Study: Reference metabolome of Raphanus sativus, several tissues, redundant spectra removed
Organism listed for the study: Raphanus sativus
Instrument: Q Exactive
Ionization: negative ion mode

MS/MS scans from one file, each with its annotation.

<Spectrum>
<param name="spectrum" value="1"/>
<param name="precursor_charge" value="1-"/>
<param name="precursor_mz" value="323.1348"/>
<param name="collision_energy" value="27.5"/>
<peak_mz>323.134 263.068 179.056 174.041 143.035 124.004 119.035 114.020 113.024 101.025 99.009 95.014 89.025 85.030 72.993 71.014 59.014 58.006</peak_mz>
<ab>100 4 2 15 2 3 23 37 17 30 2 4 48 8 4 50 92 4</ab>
<ann>"precursor" "" "" "" "" "" "C4H7O4-" "" "C5H5O3-" "C4H5O3-" "" "" "C3H5O3-" "C4H5O2-" "C2HO3-" "C3H3O2-" "C2H3O2-" ""</ann>
</Spectrum>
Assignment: C13H23O9-; most likely C13H24O9 as [M-H]-. No structure assigned.

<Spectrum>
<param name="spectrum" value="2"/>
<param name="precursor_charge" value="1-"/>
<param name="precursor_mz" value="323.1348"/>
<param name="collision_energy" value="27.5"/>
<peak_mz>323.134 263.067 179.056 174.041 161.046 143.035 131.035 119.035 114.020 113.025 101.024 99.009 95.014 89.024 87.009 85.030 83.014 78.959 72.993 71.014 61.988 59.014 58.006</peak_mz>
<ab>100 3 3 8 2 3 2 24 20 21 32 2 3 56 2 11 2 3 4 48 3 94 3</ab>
<ann>"precursor" "" "" "" "" "" "" "C4H7O4-" "" "C5H5O3-" "C4H5O3-" "" "" "C3H5O3-" "" "C4H5O2-" "" "" "C2HO3-" "C3H3O2-" "" "C2H3O2-" ""</ann>
</Spectrum>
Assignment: The ion is C13H23O9-.

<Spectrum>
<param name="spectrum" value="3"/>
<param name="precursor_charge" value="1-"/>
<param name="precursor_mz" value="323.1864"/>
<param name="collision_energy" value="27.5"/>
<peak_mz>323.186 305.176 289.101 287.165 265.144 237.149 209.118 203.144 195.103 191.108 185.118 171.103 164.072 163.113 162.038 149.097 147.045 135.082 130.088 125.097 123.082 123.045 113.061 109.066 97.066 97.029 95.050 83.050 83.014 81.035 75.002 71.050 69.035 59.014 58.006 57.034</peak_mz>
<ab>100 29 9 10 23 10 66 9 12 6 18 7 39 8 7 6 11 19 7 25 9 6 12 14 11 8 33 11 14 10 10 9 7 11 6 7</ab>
<ann>"precursor" "C18H25O4- loss of H2O" "" "" "C15H21O4- loss of C3H6O" "" "C12H17O3-" "C14H19O-" "C11H15O3-" "C12H15O2-" "C10H17O3-" "C9H15O3-" "" "C11H15O-" "" "C10H13O-" "C9H7O2-" "C9H11O-" "" "C8H13O-" "C8H11O-" "C7H7O2-" "C6H9O2-" "C7H9O-" "C6H9O-" "C5H5O2-" "C6H7O-" "C5H7O-" "C4H3O2-" "C5H5O-" "" "C4H7O-" "C4H5O-" "C2H3O2-" "" "C3H5O-"</ann>
</Spectrum>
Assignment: C18H27O5-; most likely C18H28O5 as [M-H]-. No structure assigned.

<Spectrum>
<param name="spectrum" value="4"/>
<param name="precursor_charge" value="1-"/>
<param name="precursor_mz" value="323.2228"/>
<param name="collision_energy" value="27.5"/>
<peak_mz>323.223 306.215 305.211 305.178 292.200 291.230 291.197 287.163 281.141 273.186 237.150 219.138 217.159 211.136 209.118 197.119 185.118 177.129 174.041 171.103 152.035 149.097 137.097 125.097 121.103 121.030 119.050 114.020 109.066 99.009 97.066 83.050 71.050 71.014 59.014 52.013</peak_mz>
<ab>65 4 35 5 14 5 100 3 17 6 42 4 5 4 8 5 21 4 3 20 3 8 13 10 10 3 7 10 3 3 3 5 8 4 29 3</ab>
<ann>"precursor" "" "" "" "" "" "C18H27O3- loss of CH4O" "" "" "C18H25O2- loss of CH6O2" "C14H21O3- loss of C5H10O" "" "C15H21O-" "" "C12H17O3-" "C11H17O3-" "C10H17O3-" "C12H17O-" "" "C9H15O3-" "" "C10H13O-" "C9H13O-" "C8H13O-" "C9H13-" "" "C8H7O-" "" "" "" "" "C5H7O-" "C4H7O-" "" "C2H3O2-" ""</ann>
</Spectrum>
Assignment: The ion is C19H31O4-.

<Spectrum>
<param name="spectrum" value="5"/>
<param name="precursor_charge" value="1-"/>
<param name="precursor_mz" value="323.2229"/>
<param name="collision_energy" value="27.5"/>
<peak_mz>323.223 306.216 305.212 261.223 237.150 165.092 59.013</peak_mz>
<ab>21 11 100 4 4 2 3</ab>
<ann>"precursor" "" "C19H29O3- loss of H2O" "C18H29O- loss of CH2O3" "C14H21O3- loss of C5H10O" "" ""</ann>
</Spectrum>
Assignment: The ion is C19H31O4-.

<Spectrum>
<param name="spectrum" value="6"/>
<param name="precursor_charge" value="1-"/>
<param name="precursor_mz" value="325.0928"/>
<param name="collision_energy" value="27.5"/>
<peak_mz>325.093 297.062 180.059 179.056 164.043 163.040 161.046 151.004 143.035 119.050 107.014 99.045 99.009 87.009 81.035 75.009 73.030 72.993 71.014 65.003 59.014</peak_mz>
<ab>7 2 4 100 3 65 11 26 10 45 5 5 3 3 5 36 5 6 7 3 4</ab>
<ann>"precursor" "" "" "C6H11O6-" "" "C9H7O3-" "C6H9O5-" "" "C6H7O4-" "C8H7O-" "" "C5H7O2-" "" "" "C5H5O-" "C2H3O3-" "C3H5O2-" "C2HO3-" "C3H3O2-" "" "C2H3O2-"</ann>
</Spectrum>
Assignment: C15H17O8-; most likely C15H18O8 as [M-H]-. No structure assigned.

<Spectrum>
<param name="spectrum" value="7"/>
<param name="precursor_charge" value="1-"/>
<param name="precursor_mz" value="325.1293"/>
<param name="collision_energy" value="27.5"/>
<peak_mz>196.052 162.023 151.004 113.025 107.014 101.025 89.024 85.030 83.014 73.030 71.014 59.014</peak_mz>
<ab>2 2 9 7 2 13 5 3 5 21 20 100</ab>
<ann>"" "" "" "C5H5O3-" "" "C4H5O3-" "C3H5O3-" "" "C4H3O2-" "C3H5O2-" "C3H3O2-" "C2H3O2-"</ann>
</Spectrum>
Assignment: C16H21O7-; most likely C16H22O7 as [M-H]-. No structure assigned.

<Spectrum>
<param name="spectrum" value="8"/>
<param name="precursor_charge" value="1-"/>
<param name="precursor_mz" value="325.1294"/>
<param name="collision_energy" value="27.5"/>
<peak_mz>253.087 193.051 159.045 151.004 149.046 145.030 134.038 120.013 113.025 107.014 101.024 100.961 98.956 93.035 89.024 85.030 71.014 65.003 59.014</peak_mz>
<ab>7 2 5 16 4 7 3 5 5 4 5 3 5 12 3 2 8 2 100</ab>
<ann>"C16H13O3- loss of H8O4" "" "C10H7O2-" "" "" "C9H5O2-" "" "" "C5H5O3-" "" "C4H5O3-" "" "" "C6H5O-" "" "" "C3H3O2-" "" "C2H3O2-"</ann>
</Spectrum>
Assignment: C16H21O7-; most likely C16H22O7 as [M-H]-. No structure assigned.

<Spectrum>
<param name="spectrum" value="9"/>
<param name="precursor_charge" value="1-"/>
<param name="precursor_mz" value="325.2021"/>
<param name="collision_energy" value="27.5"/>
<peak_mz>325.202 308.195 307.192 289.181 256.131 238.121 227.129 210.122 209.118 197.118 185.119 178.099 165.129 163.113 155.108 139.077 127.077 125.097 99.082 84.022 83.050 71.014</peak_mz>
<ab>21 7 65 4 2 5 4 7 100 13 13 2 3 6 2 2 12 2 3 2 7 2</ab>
<ann>"precursor" "" "C18H27O4- loss of H2O" "C18H25O3- loss of 2 H2O" "" "" "C12H19O4- loss of C6H10O" "" "C12H17O3-" "C11H17O3-" "C10H17O3-" "" "" "C11H15O-" "" "" "C7H11O2-" "" "" "" "C5H7O-" ""</ann>
</Spectrum>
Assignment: C18H29O5-; most likely C18H30O5 as [M-H]-. No structure assigned.

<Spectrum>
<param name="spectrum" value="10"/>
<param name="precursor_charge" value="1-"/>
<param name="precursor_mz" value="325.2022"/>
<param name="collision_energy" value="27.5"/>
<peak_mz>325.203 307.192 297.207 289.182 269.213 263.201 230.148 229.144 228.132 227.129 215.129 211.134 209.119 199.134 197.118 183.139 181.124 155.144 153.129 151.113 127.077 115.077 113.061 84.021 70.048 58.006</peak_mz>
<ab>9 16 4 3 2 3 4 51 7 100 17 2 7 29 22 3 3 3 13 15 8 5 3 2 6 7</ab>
<ann>"precursor" "C18H27O4- loss of H2O" "" "" "" "" "" "C12H21O4- loss of C6H8O" "" "C12H19O4- loss of C6H10O" "C11H19O4-" "" "C12H17O3-" "C11H19O3-" "C11H17O3-" "" "" "" "C10H17O-" "C10H15O-" "C7H11O2-" "C6H11O2-" "" "" "" ""</ann>
</Spectrum>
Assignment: C18H29O5-; most likely C18H30O5 as [M-H]-. No structure assigned. Likely class: Fatty Acyls.

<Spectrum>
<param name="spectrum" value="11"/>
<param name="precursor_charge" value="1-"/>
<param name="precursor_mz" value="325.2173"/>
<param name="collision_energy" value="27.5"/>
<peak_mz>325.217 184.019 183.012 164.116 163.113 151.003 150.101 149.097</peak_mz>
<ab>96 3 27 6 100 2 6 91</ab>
<ann>"precursor" "" "" "" "C11H15O-" "" "" "C10H13O-"</ann>
</Spectrum>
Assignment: C22H29O2-; most likely C22H30O2 as [M-H]-. No structure assigned.
Structure candidates for C22H30O2 [M-H]-, most likely first: Cc1cc(Cc2cc(C)cc(C(C)(C)C)c2O)c(O)c(C(C)C)c1 19%; Cc1cc(Cc2cccc(C(C)(C)C)c2O)c(O)c(C(C)(C)C)c1 5%; Cc1cc(Cc2cc(C(C)(C)C)ccc2O)c(O)c(C(C)(C)C)c1 4%; Cc1cc(O)c(C(C)C)cc1Cc1cc(C(C)(C)C)c(O)cc1C 3%; Cc1cc(C(C)(C)C)cc(Cc2cc(C(C)(C)C)ccc2O)c1O (in silico) 3%; not listed 66%

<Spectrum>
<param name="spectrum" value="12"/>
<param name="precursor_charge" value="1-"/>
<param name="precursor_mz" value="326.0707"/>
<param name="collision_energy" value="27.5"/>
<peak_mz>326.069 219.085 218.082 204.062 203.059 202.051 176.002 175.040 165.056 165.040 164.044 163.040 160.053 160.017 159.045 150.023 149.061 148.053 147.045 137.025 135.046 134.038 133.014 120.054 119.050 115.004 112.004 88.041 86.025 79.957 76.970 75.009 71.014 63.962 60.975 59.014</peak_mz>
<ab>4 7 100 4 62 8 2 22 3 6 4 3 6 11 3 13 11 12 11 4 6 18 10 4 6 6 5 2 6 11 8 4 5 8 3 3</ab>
<ann>"precursor" "" "C12H12NO3-" "" "C11H9NO3-•" "C11H8NO3-" "" "C10H7O3-" "" "C5H9O6-" "" "" "" "" "" "C4H8NO3S-" "C9H9O2-" "C9H8O2-•" "C9H7O2-" "" "C8H7O2-" "C8H6O2-•" "C4H5O5-" "" "C8H7O-" "C4H3O4-" "C4H2NO3-" "" "C3H4NO2-" "" "CHO2S-" "" "C3H3O2-" "" "" ""</ann>
</Spectrum>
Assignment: C14H16NO6S-; most likely C14H17NO6S as [M-H]-. No structure assigned.

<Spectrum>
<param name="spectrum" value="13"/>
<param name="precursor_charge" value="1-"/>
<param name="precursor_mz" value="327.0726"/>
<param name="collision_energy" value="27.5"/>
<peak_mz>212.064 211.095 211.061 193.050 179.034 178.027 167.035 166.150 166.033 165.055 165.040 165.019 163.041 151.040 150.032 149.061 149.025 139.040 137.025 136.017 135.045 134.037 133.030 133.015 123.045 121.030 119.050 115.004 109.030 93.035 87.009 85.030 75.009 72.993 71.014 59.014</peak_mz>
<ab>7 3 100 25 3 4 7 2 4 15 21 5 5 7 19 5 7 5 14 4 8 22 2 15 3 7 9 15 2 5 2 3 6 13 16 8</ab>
<ann>"" "" "C10H11O5-" "C10H9O4-" "" "" "C8H7O4-" "" "" "C9H9O3-" "C5H9O6-" "C8H5O4-" "C9H7O3-" "C8H7O3-" "C8H6O3-•" "C9H9O2-" "C8H5O3-" "C7H7O3-" "C7H5O3-" "" "C8H7O2-" "C8H6O2-•" "" "C4H5O5-" "" "C7H5O2-" "C8H7O-" "C4H3O4-" "" "C6H5O-" "" "" "C2H3O3-" "C2HO3-" "C3H3O2-" "C2H3O2-"</ann>
</Spectrum>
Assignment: C14H15O9-; most likely C14H16O9 as [M-H]-. No structure assigned.

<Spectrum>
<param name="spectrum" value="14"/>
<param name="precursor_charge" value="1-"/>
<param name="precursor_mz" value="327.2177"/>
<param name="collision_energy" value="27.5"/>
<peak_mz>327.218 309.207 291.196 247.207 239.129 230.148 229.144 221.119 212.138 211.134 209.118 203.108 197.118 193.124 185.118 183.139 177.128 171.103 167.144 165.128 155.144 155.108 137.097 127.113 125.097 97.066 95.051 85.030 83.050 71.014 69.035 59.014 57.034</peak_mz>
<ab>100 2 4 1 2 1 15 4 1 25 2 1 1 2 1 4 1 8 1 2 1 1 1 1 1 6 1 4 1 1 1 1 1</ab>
<ann>"precursor" "C18H29O4- loss of H2O" "" "" "C13H19O4- loss of C5H12O" "" "C12H21O4- loss of C6H10O" "" "" "C12H19O3-" "C12H17O3-" "" "C11H17O3-" "C12H17O2-" "C10H17O3-" "C11H19O2-" "C12H17O-" "C9H15O3-" "C11H19O-" "C11H17O-" "" "C9H15O2-" "" "C8H15O-" "" "C6H9O-" "C6H7O-" "C4H5O2-" "" "C3H3O2-" "" "" "C3H5O-"</ann>
</Spectrum>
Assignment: Lipid FA 18:2;O3 (C18H32O5, [M-H]-), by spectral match. Belongs to fatty acid.

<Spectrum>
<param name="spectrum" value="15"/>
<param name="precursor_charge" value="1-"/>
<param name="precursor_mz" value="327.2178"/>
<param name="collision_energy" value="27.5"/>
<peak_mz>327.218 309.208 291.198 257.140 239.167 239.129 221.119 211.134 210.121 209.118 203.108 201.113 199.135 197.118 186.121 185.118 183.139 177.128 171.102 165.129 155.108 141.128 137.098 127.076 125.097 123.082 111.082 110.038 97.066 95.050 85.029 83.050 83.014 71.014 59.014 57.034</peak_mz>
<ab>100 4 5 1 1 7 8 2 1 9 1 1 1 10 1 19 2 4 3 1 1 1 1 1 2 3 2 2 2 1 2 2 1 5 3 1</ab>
<ann>"precursor" "C18H29O4- loss of H2O" "C18H27O3- loss of 2 H2O" "C13H21O5- loss of C5H10" "C14H23O3- loss of C4H8O2" "C13H19O4- loss of C5H12O" "" "C12H19O3-" "" "C12H17O3-" "" "" "C11H19O3-" "C11H17O3-" "" "C10H17O3-" "C11H19O2-" "C12H17O-" "C9H15O3-" "C11H17O-" "C9H15O2-" "C9H17O-" "C9H13O-" "" "C8H13O-" "C8H11O-" "C7H11O-" "" "C6H9O-" "C6H7O-" "C4H5O2-" "C5H7O-" "C4H3O2-" "C3H3O2-" "C2H3O2-" "C3H5O-"</ann>
</Spectrum>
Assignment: C18H31O5-; most likely C18H32O5 as [M-H]-. No structure assigned.

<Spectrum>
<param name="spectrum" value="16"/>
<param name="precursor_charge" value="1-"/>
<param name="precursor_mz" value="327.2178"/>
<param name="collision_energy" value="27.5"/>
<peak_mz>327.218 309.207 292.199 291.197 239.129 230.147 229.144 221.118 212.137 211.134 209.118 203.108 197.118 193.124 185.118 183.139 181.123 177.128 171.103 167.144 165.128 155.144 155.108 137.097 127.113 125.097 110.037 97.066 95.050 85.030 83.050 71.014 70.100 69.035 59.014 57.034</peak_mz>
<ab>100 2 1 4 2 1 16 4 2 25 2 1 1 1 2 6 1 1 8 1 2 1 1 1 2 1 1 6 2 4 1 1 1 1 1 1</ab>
<ann>"precursor" "" "" "C18H27O3- loss of 2 H2O" "C13H19O4- loss of C5H12O" "" "C12H21O4- loss of C6H10O" "" "" "C12H19O3-" "C12H17O3-" "" "C11H17O3-" "C12H17O2-" "C10H17O3-" "C11H19O2-" "" "C12H17O-" "C9H15O3-" "C11H19O-" "C11H17O-" "" "C9H15O2-" "" "C8H15O-" "" "" "C6H9O-" "C6H7O-" "C4H5O2-" "" "C3H3O2-" "" "" "" "C3H5O-"</ann>
</Spectrum>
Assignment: FA 18:2;O3, C18H32O5, [M-H]- (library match). Class: fatty acid.

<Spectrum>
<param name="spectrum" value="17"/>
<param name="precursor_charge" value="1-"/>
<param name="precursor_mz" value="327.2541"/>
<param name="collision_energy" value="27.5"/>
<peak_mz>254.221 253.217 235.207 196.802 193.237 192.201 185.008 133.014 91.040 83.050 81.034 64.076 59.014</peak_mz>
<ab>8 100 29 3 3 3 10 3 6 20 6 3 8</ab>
<ann>"" "C16H29O2- loss of C3H6O2" "C16H27O- loss of C3H8O3" "" "" "" "" "" "C3H7O3-" "C5H7O-" "C5H5O-" "" "C2H3O2-"</ann>
</Spectrum>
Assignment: The ion is C19H35O4-. Likely class: Glycerolipids.

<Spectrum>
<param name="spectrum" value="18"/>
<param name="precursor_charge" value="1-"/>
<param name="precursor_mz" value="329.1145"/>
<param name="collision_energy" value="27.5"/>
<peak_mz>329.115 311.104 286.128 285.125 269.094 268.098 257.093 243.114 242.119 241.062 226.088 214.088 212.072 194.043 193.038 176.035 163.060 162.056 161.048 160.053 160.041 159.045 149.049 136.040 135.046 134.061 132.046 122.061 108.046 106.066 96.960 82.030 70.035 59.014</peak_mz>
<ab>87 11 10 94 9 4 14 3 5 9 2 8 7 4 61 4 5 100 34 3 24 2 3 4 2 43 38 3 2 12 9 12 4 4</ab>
<ann>"precursor" "C17H15N2O4- loss of H2O" "" "C16H17N2O3- loss of CO2" "C15H13N2O3- loss of C2H4O2" "" "C14H13N2O3- loss of C3H4O2" "" "C15H16NO2- loss of C2HNO3" "C13H9N2O3- loss of C4H8O2" "" "C13H12NO2-" "C13H10NO2-" "" "C9H7NO4-•" "C9H6NO3-" "" "C9H8NO2-" "C9H7NO2-•" "" "C9H6NO2-" "" "" "" "" "C8H8NO-" "C8H6NO-" "" "" "C7H8N-" "" "C4H4NO-" "" "C2H3O2-"</ann>
</Spectrum>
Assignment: C17H17N2O5-; most likely C17H18N2O5 as [M-H]-. No structure assigned.
